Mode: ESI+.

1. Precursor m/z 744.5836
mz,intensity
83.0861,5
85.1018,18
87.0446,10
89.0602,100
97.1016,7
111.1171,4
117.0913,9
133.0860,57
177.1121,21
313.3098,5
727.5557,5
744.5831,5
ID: C38H82NO12+; most likely C38H78O12 as [M+NH4]+. No structure assigned. Likely class: Organooxygen compounds. tR 6.0 min.
Chance of each structure for C38H78O12 [M+NH4]+: CCCCCCCCCCCCCCCCOCCOCCOCCOCCOCCOCCOCCOCCOCCOCCOCCO: 0.44 | none of these: 0.56
Annotated peaks: m/z 83.0861 C6H11+ | m/z 85.1018 C6H13+ | m/z 87.0446 C4H7O2+ | m/z 89.0602 C4H9O2+ | m/z 97.1016 C7H13+ | m/z 111.1171 C8H15+ | m/z 117.0913 C6H13O2+ | m/z 133.0860 C6H13O3+ | m/z 177.1121 C8H17O4+ | m/z 313.3098 C20H41O2+ | m/z 727.5557 C38H79O12+ (loss of NH3) | m/z 744.5831 precursor

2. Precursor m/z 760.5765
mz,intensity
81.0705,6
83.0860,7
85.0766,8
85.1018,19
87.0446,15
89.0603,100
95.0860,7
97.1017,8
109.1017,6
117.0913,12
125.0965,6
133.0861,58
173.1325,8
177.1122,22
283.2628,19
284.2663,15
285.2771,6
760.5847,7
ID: C38H82NO13+; most likely C38H78O13 as [M+NH4]+. No structure assigned. Likely class: Organooxygen compounds. tR 5.8 min.
Chance of each structure for C38H78O13 [M+NH4]+: CCCCCCCCCCCCCCOCCOCCOCCOCCOCCOCCOCCOCCOCCOCCOCCOCCO: 0.48 | none of these: 0.52
Annotated peaks: m/z 81.0705 C6H9+ | m/z 83.0860 C6H11+ | m/z 85.1018 C6H13+ | m/z 87.0446 C4H7O2+ | m/z 89.0603 C4H9O2+ | m/z 95.0860 C7H11+ | m/z 97.1017 C7H13+ | m/z 109.1017 C8H13+ | m/z 117.0913 C6H13O2+ | m/z 133.0861 C6H13O3+ | m/z 173.1325 C13H17+ | m/z 177.1122 C8H17O4+ | m/z 283.2628 C18H35O2+ | m/z 760.5847 precursor

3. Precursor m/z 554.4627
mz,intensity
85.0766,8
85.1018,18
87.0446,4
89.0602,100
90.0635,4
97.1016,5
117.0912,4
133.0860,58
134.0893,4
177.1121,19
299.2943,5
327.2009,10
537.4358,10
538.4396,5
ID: Level 3: related to the [M+NH4]+ ion of Polidocanol, CCCCCCCCCCCCOCCOCCOCCOCCOCCOCCOCCOCCOCCO, with -CH2O2 (-46.0055 Da). Formula C29H60O8, [M+NH4]+. Treat the relationship as a lead only. tR 5.9 min.
Annotated peaks: m/z 85.1018 C6H13+ | m/z 87.0446 C4H7O2+ | m/z 97.1016 C7H13+ | m/z 117.0912 C6H13O2+ | m/z 327.2009 C14H31O8+ | m/z 537.4358 C29H61O8+ (loss of NH3)

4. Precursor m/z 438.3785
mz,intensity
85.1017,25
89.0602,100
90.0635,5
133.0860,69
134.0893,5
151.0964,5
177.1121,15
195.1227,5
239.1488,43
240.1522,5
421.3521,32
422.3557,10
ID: C23H52NO6+; most likely C23H48O6 as [M+NH4]+. No structure assigned. Likely class: Organooxygen compounds. tR 5.6 min.
Chance of each structure for C23H48O6 [M+NH4]+: 2-[2-[2-[2-(2-tridecoxyethoxy)ethoxy]ethoxy]ethoxy]ethanol, CCCCCCCCCCCCCOCCOCCOCCOCCOCCO: 0.30 | none of these: 0.70
Annotated peaks: m/z 85.1017 C6H13+ | m/z 151.0964 C6H15O4+ | m/z 195.1227 C8H19O5+ | m/z 239.1488 C10H23O6+ (loss of C13H29N) | m/z 421.3521 C23H49O6+ (loss of NH3)

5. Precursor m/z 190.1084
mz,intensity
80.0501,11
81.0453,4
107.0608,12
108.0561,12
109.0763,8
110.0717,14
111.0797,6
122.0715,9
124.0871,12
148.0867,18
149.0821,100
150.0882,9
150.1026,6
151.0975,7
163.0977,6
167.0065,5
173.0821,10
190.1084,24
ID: Composition C9H12N5+; not identified further. tR 6.6 min.
Annotated peaks: m/z 80.0501 C5H6N+ (loss of C4H6N4) | m/z 81.0453 C4H5N2+ (loss of C5H7N3) | m/z 107.0608 C6H7N2+ (loss of C3H5N3) | m/z 108.0561 C5H6N3+ (loss of C4H6N2) | m/z 109.0763 C6H9N2+ (loss of C3H3N3) | m/z 110.0717 C5H8N3+ (loss of C4H4N2) | m/z 122.0715 C6H8N3+ (loss of C3H4N2) | m/z 124.0871 C6H10N3+ (loss of C3H2N2) | m/z 148.0867 C8H10N3+ (loss of CH2N2) | m/z 149.0821 C7H9N4+ (loss of C2H3N) | m/z 150.1026 C8H12N3+ (loss of CN2) | m/z 151.0975 C7H11N4+ (loss of C2HN) | m/z 163.0977 C8H11N4+ (loss of HCN) | m/z 173.0821 C9H9N4+ (loss of NH3) | m/z 190.1084 precursor

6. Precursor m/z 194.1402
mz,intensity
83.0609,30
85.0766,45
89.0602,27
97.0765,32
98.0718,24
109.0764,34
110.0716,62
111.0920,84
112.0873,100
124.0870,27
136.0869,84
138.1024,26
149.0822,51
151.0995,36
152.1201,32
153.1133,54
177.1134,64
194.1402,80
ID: Composition C9H16N5+; not identified further. tR 6.9 min.
Annotated peaks: m/z 83.0609 C4H7N2+ (loss of C5H9N3) | m/z 85.0766 C4H9N2+ (loss of C5H7N3) | m/z 97.0765 C5H9N2+ (loss of C4H7N3) | m/z 98.0718 C4H8N3+ (loss of C5H8N2) | m/z 109.0764 C6H9N2+ (loss of C3H7N3) | m/z 110.0716 C5H8N3+ (loss of C4H8N2) | m/z 111.0920 C6H11N2+ (loss of C3H5N3) | m/z 112.0873 C5H10N3+ (loss of C4H6N2) | m/z 124.0870 C6H10N3+ (loss of C3H6N2) | m/z 136.0869 C7H10N3+ (loss of C2H6N2) | m/z 138.1024 C7H12N3+ (loss of C2H4N2) | m/z 149.0822 C7H9N4+ (loss of C2H7N) | m/z 153.1133 C7H13N4+ (loss of C2H3N) | m/z 194.1402 precursor

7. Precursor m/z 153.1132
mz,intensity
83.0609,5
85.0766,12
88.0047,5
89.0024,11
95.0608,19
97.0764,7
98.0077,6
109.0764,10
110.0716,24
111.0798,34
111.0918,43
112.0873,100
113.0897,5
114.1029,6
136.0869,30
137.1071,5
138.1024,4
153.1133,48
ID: Composition C7H13N4+; not identified further. tR 6.7 min.
Annotated peaks: m/z 83.0609 C4H7N2+ (loss of C3H6N2) | m/z 85.0766 C4H9N2+ (loss of C3H4N2) | m/z 95.0608 C5H7N2+ (loss of C2H6N2) | m/z 97.0764 C5H9N2+ (loss of C2H4N2) | m/z 109.0764 C6H9N2+ (loss of CH4N2) | m/z 110.0716 C5H8N3+ (loss of C2H5N) | m/z 111.0918 C6H11N2+ (loss of CH2N2) | m/z 112.0873 C5H10N3+ (loss of C2H3N) | m/z 114.1029 C5H12N3+ (loss of C2HN) | m/z 136.0869 C7H10N3+ (loss of NH3) | m/z 153.1133 precursor

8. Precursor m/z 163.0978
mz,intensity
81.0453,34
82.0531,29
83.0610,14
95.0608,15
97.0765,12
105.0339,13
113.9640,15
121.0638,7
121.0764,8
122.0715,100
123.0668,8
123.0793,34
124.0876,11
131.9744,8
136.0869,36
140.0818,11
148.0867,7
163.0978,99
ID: Composition C8H11N4+; not identified further. tR 6.2 min.
Annotated peaks: m/z 81.0453 C4H5N2+ (loss of C4H6N2) | m/z 83.0610 C4H7N2+ (loss of C4H4N2) | m/z 95.0608 C5H7N2+ (loss of C3H4N2) | m/z 97.0765 C5H9N2+ (loss of C3H2N2) | m/z 121.0764 C7H9N2+ (loss of CH2N2) | m/z 122.0715 C6H8N3+ (loss of C2H3N) | m/z 123.0668 C5H7N4+ (loss of C3H4) | m/z 123.0793 C6H9N3+• | m/z 124.0876 C6H10N3+ (loss of C2HN) | m/z 136.0869 C7H10N3+ (loss of HCN) | m/z 163.0978 precursor

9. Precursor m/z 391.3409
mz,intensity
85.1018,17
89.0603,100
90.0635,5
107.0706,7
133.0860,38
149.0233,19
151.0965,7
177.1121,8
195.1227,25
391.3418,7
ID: Composition C22H47O5+; not identified further. Likely class: Organooxygen compounds. Possibly formed in the source. tR 6.0 min.
Annotated peaks: m/z 85.1018 C6H13+ | m/z 107.0706 C4H11O3+ | m/z 151.0965 C6H15O4+ | m/z 195.1227 C8H19O5+ (loss of C14H28) | m/z 391.3418 precursor

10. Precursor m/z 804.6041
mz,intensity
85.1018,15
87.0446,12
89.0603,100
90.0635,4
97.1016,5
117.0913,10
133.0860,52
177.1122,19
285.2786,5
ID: C40H86NO14+; most likely C40H82O14 as [M+NH4]+. No structure assigned. Likely class: Organooxygen compounds. tR 5.7 min.
Chance of each structure for C40H82O14 [M+NH4]+: CCCCCCCCCCCCCCOCCOCCOCCOCCOCCOCCOCCOCCOCCOCCOCCOCCOCCO: 0.49 | none of these: 0.51
Annotated peaks: m/z 85.1018 C6H13+ | m/z 87.0446 C4H7O2+ | m/z 89.0603 C4H9O2+ | m/z 97.1016 C7H13+ | m/z 117.0913 C6H13O2+ | m/z 133.0860 C6H13O3+ | m/z 177.1122 C8H17O4+ | m/z 285.2786 C18H37O2+

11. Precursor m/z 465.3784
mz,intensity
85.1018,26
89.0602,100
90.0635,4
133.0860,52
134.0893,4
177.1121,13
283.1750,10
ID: C25H53O7+; most likely C25H52O7 as [M+H]+. No structure assigned. Likely class: Organooxygen compounds. tR 5.6 min.
Chance of each structure for C25H52O7 [M+H]+: CCCCCCCCCCCCCOCCOCCOCCOCCOCCOCCO: 0.30 | CC(C)CCCCCCCCCCOCCOCCOCCOCCOCCOCCO: 0.05 | none of these: 0.65
Annotated peaks: m/z 85.1018 C6H13+ | m/z 283.1750 C12H27O7+ (loss of C13H26)

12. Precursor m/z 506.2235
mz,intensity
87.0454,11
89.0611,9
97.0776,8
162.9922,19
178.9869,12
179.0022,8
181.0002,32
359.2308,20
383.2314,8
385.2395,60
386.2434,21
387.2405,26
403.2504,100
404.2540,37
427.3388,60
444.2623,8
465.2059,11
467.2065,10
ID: No confident match or formula. tR 6.5 min.

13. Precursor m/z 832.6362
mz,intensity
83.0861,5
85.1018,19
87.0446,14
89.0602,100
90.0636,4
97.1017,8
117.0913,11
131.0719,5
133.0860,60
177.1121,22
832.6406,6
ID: C42H90NO14+; most likely C42H86O14 as [M+NH4]+. No structure assigned. Likely class: Organooxygen compounds. tR 6.0 min.
Chance of each structure for C42H86O14 [M+NH4]+: CCCCCCCCCCCCCCCCOCCOCCOCCOCCOCCOCCOCCOCCOCCOCCOCCOCCOCCO: 0.30 | none of these: 0.70
Annotated peaks: m/z 83.0861 C6H11+ | m/z 85.1018 C6H13+ | m/z 87.0446 C4H7O2+ | m/z 89.0602 C4H9O2+ | m/z 97.1017 C7H13+ | m/z 117.0913 C6H13O2+ | m/z 133.0860 C6H13O3+ | m/z 177.1121 C8H17O4+ | m/z 832.6406 precursor

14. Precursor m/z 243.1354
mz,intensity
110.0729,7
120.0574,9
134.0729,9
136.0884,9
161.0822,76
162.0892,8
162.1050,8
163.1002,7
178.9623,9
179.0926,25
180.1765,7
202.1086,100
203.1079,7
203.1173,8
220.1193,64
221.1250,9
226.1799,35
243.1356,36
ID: Composition C12H15N6+; not identified further. This ion alone may not settle the call. tR 6.9 min.
Annotated peaks: m/z 161.0822 C8H9N4+ (loss of C4H6N2) | m/z 202.1086 C10H12N5+ (loss of C2H3N) | m/z 243.1356 precursor

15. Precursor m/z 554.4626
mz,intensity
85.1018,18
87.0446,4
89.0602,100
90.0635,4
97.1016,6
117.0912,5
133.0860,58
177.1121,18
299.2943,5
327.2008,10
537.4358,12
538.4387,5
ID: Level 3: related to the [M+NH4]+ ion of Polidocanol, CCCCCCCCCCCCOCCOCCOCCOCCOCCOCCOCCOCCOCCO, with -CH2O2 (-46.0055 Da). Ion C29H64NO8+, neutral C29H60O8. The formula is firmer than the structure. tR 6.4 min.
Annotated peaks: m/z 85.1018 C6H13+ | m/z 87.0446 C4H7O2+ | m/z 97.1016 C7H13+ | m/z 117.0912 C6H13O2+ | m/z 327.2008 C14H31O8+ | m/z 537.4358 C29H61O8+ (loss of NH3)

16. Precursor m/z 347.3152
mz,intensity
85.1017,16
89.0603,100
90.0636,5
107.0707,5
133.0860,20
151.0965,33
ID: Composition C20H43O4+; not identified further. Likely class: Organooxygen compounds. tR 5.8 min.
Annotated peaks: m/z 85.1017 C6H13+ | m/z 107.0707 C4H11O3+ | m/z 151.0965 C6H15O4+ (loss of C14H28)

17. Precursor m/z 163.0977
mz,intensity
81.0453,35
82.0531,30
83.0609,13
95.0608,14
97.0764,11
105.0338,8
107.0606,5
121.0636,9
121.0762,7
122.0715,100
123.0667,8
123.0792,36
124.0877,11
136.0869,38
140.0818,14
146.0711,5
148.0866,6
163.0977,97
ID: Composition C8H11N4+; not identified further. tR 6.6 min.
Annotated peaks: m/z 81.0453 C4H5N2+ (loss of C4H6N2) | m/z 83.0609 C4H7N2+ (loss of C4H4N2) | m/z 95.0608 C5H7N2+ (loss of C3H4N2) | m/z 97.0764 C5H9N2+ (loss of C3H2N2) | m/z 107.0606 C6H7N2+ (loss of C2H4N2) | m/z 121.0762 C7H9N2+ (loss of CH2N2) | m/z 122.0715 C6H8N3+ (loss of C2H3N) | m/z 123.0667 C5H7N4+ (loss of C3H4) | m/z 123.0792 C6H9N3+• | m/z 124.0877 C6H10N3+ (loss of C2HN) | m/z 136.0869 C7H10N3+ (loss of HCN) | m/z 146.0711 C8H8N3+ (loss of NH3) | m/z 163.0977 precursor

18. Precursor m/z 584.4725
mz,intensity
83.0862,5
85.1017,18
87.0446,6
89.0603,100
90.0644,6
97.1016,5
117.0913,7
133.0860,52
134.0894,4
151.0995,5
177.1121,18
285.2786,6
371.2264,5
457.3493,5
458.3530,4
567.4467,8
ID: Composition C30H66NO9+; not identified further. Likely class: Organooxygen compounds. tR 6.0 min.
Annotated peaks: m/z 83.0862 C6H11+ | m/z 85.1017 C6H13+ | m/z 87.0446 C4H7O2+ | m/z 89.0603 C4H9O2+ | m/z 97.1016 C7H13+ | m/z 117.0913 C6H13O2+ | m/z 133.0860 C6H13O3+ | m/z 177.1121 C8H17O4+ | m/z 285.2786 C18H37O2+ | m/z 371.2264 C16H35O9+ | m/z 567.4467 C30H63O9+ (loss of NH3)

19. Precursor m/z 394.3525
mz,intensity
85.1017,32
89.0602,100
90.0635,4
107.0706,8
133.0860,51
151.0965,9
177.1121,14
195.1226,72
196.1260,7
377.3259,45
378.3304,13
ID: C21H48NO5+; most likely C21H44O5 as [M+NH4]+. No structure assigned. Likely class: Organooxygen compounds. tR 5.6 min.
Chance of each structure for C21H44O5 [M+NH4]+: 2-[2-[2-(2-tridecoxyethoxy)ethoxy]ethoxy]ethanol, CCCCCCCCCCCCCOCCOCCOCCOCCO: 0.30 | 2-[2-[2-[2-(11-methyldodecoxy)ethoxy]ethoxy]ethoxy]ethanol, CC(C)CCCCCCCCCCOCCOCCOCCOCCO: 0.05 | none of these: 0.65
Annotated peaks: m/z 85.1017 C6H13+ | m/z 107.0706 C4H11O3+ | m/z 151.0965 C6H15O4+ | m/z 195.1226 C8H19O5+ (loss of C13H29N) | m/z 377.3259 C21H45O5+ (loss of NH3)

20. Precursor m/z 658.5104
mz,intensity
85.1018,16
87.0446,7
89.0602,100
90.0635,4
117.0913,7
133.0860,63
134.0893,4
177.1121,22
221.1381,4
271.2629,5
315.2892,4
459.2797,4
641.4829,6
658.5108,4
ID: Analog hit: Polidocanol | CCCCCCCCCCCCOCCOCCOCCOCCOCCOCCOCCOCCOCCO | [M+NH4]+ | delta +58.0419 | +C3H6O. Ion C33H72NO11+, neutral C33H68O11. The scaffold is a hypothesis. tR 5.6 min.
Annotated peaks: m/z 85.1018 C6H13+ | m/z 87.0446 C4H7O2+ | m/z 89.0602 C4H9O2+ | m/z 117.0913 C6H13O2+ | m/z 133.0860 C6H13O3+ | m/z 177.1121 C8H17O4+ | m/z 221.1381 C10H21O5+ | m/z 271.2629 C17H35O2+ | m/z 315.2892 C19H39O3+ | m/z 641.4829 C33H69O11+ (loss of NH3) | m/z 658.5108 precursor

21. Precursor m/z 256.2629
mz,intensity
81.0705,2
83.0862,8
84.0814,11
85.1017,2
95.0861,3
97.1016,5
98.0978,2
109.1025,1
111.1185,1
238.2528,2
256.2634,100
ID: C16H34NO+; most likely C16H33NO as [M+H]+. No structure assigned. tR 5.9 min.
Annotated peaks: m/z 81.0705 C6H9+ (loss of C10H25NO) | m/z 83.0862 C6H11+ (loss of C10H23NO) | m/z 84.0814 C5H10N+ (loss of C11H24O) | m/z 85.1017 C6H13+ (loss of C10H21NO) | m/z 95.0861 C7H11+ (loss of C9H23NO) | m/z 97.1016 C7H13+ (loss of C9H21NO) | m/z 238.2528 C16H32N+ (loss of H2O) | m/z 256.2634 precursor

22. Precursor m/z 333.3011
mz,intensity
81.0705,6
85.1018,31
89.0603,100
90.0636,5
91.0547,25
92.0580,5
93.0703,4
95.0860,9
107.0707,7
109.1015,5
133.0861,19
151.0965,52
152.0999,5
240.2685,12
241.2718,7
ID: Composition C19H41O4+; not identified further. Likely class: Organooxygen compounds. tR 5.6 min.
Annotated peaks: m/z 81.0705 C6H9+ | m/z 85.1018 C6H13+ | m/z 91.0547 C7H7+ | m/z 93.0703 C7H9+ | m/z 95.0860 C7H11+ | m/z 107.0707 C4H11O3+ | m/z 109.1015 C8H13+ | m/z 151.0965 C6H15O4+ (loss of C13H26)

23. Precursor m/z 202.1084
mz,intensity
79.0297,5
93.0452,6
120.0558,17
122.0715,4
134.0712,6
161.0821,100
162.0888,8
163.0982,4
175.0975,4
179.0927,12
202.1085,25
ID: Composition C10H12N5+; not identified further. tR 6.7 min.
Annotated peaks: m/z 79.0297 C4H3N2+ (loss of C6H9N3) | m/z 93.0452 C5H5N2+ (loss of C5H7N3) | m/z 120.0558 C6H6N3+ (loss of C4H6N2) | m/z 122.0715 C6H8N3+ (loss of C4H4N2) | m/z 134.0712 C7H8N3+ (loss of C3H4N2) | m/z 161.0821 C8H9N4+ (loss of C2H3N) | m/z 163.0982 C8H11N4+ (loss of C2HN) | m/z 175.0975 C9H11N4+ (loss of HCN) | m/z 202.1085 precursor

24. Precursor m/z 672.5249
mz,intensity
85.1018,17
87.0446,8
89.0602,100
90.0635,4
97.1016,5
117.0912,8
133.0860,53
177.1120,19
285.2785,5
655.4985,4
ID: C34H74NO11+; most likely C34H70O11 as [M+NH4]+. No structure assigned. Likely class: Organooxygen compounds. tR 5.8 min.
Chance of each structure for C34H70O11 [M+NH4]+: CCCCCCCCCCCCCCOCCOCCOCCOCCOCCOCCOCCOCCOCCOCCO: 0.50 | none of these: 0.50
Annotated peaks: m/z 85.1018 C6H13+ | m/z 87.0446 C4H7O2+ | m/z 89.0602 C4H9O2+ | m/z 97.1016 C7H13+ | m/z 117.0912 C6H13O2+ | m/z 133.0860 C6H13O3+ | m/z 177.1120 C8H17O4+ | m/z 285.2785 C18H37O2+ | m/z 655.4985 C34H71O11+ (loss of NH3)

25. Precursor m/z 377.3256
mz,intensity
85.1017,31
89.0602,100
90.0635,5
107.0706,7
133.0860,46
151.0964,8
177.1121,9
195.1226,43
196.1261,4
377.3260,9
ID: Composition C21H45O5+; not identified further. Likely class: Organooxygen compounds. May be an in-source fragment of scan 19. tR 5.6 min.
Annotated peaks: m/z 85.1017 C6H13+ | m/z 107.0706 C4H11O3+ | m/z 151.0964 C6H15O4+ | m/z 195.1226 C8H19O5+ (loss of C13H26) | m/z 377.3260 precursor

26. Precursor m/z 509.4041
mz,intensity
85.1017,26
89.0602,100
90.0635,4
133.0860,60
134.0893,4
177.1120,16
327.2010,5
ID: C27H57O8+; most likely C27H56O8 as [M+H]+. No structure assigned. Likely class: Organooxygen compounds. tR 5.6 min.
Chance of each structure for C27H56O8 [M+H]+: CCCCCCCCCCCCCOCCOCCOCCOCCOCCOCCOCCO: 0.13 | CC(C)CCCCCCCCCCOCCOCCOCCOCCOCCOCCOCCO: 0.09 | none of these: 0.78
Annotated peaks: m/z 85.1017 C6H13+ | m/z 327.2010 C14H31O8+ (loss of C13H26)

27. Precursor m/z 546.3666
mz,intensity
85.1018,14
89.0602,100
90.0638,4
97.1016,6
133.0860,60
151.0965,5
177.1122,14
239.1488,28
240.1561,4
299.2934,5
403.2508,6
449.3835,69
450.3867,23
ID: C25H56NO9S+; most likely C25H52O9S as [M+NH4]+. No structure assigned. Likely class: Organic sulfuric acids and derivatives. tR 6.4 min.
Chance of each structure for C25H52O9S [M+NH4]+: CCCCCCCCCCCCCCCOCCOCCOCCOCCOCCOS(=O)(=O)O: 0.47 | none of these: 0.53
Annotated peaks: m/z 85.1018 C6H13+ | m/z 89.0602 C4H9O2+ | m/z 97.1016 C7H13+ | m/z 133.0860 C6H13O3+ | m/z 151.0965 C6H15O4+ | m/z 177.1122 C8H17O4+ | m/z 239.1488 C10H23O6+ | m/z 299.2934 C19H39O2+ | m/z 449.3835 C25H53O6+ (loss of H3NO3S)

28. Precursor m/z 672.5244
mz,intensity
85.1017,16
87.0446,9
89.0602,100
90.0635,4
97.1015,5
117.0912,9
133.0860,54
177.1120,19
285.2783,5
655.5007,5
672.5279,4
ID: C34H74NO11+; most likely C34H70O11 as [M+NH4]+. No structure assigned. Likely class: Organooxygen compounds. tR 6.2 min.
Chance of each structure for C34H70O11 [M+NH4]+: CCCCCCCCCCCCCCOCCOCCOCCOCCOCCOCCOCCOCCOCCOCCO: 0.50 | none of these: 0.50
Annotated peaks: m/z 85.1017 C6H13+ | m/z 87.0446 C4H7O2+ | m/z 89.0602 C4H9O2+ | m/z 97.1015 C7H13+ | m/z 117.0912 C6H13O2+ | m/z 133.0860 C6H13O3+ | m/z 177.1120 C8H17O4+ | m/z 285.2783 C18H37O2+ | m/z 655.5007 C34H71O11+ (loss of NH3) | m/z 672.5279 precursor

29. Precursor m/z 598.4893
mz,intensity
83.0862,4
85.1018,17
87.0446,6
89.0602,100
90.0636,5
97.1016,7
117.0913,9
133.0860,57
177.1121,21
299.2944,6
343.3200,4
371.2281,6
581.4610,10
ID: Composition C31H68NO9+; not identified further. Likely class: Organooxygen compounds. tR 6.4 min.
Annotated peaks: m/z 83.0862 C6H11+ | m/z 85.1018 C6H13+ | m/z 87.0446 C4H7O2+ | m/z 97.1016 C7H13+ | m/z 117.0913 C6H13O2+ | m/z 299.2944 C19H39O2+ | m/z 371.2281 C16H35O9+ | m/z 581.4610 C31H65O9+ (loss of NH3)

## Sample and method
Listed for the study as a whole: Homo sapiens, environmental samples
Mass spectrometer: Orbitrap (Q-Exactive)
Study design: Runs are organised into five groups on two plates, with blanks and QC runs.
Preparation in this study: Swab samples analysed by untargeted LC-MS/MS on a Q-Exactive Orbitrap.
Run details: material: swab
